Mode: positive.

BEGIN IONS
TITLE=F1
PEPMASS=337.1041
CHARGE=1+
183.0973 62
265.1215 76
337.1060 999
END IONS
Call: C18H18O5, seen as [M+Na]+; assigned to Diethylene glycol dibenzoate, O=C(OCCOCCOC(=O)c1ccccc1)c1ccccc1. This ion alone may not settle the call. Retention time: 1.5 min.

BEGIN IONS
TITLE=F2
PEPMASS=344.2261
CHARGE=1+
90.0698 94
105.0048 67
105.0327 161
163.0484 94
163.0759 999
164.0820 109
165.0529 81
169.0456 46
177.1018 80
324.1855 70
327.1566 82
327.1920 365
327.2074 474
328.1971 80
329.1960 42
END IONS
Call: C14H30O8, seen as [M+NH4]+; assigned to heptaethylene glycol, OCCOCCOCCOCCOCCOCCOCCO. Retention time: 2.2 min.
Fragment ions: 105.0327: C7H5O+; 163.0759: C10H11O2+; 165.0529: C9H9O3+
Candidates for C14H30O8 [M+NH4]+, with the chance of each: heptaethylene glycol, OCCOCCOCCOCCOCCOCCOCCO: 0.90; something else: 0.10

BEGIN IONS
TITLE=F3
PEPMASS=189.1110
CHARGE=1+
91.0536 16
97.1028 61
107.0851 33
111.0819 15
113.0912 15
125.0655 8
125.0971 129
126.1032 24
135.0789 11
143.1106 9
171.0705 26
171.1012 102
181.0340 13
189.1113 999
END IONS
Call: C9H16O4, [M+H]+: Azelaic acid or an isomer (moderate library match). O=C(O)CCCCCCCC(=O)O. Retention time: 3.1 min.
Fragment ions: 97.1028: C7H13+ (loss of C2H4O4); 107.0851: C8H11+ (loss of CH6O4); 125.0971: C8H13O+ (loss of CH2O2 + H2O); 135.0789: C9H11O+ (loss of 3 H2O); 171.1012: C9H15O3+ (loss of H2O); 189.1113: C9H17O4+ (precursor)

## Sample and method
Organism or sample type: Homo sapiens
Acquired on: maXis
Sample: material: skin swab; method: reverse phase C18, positive ESI, maXis II; extract: 80% methanol; clinical group: deceased; treatment: decomposition of donor body outdoors
Title: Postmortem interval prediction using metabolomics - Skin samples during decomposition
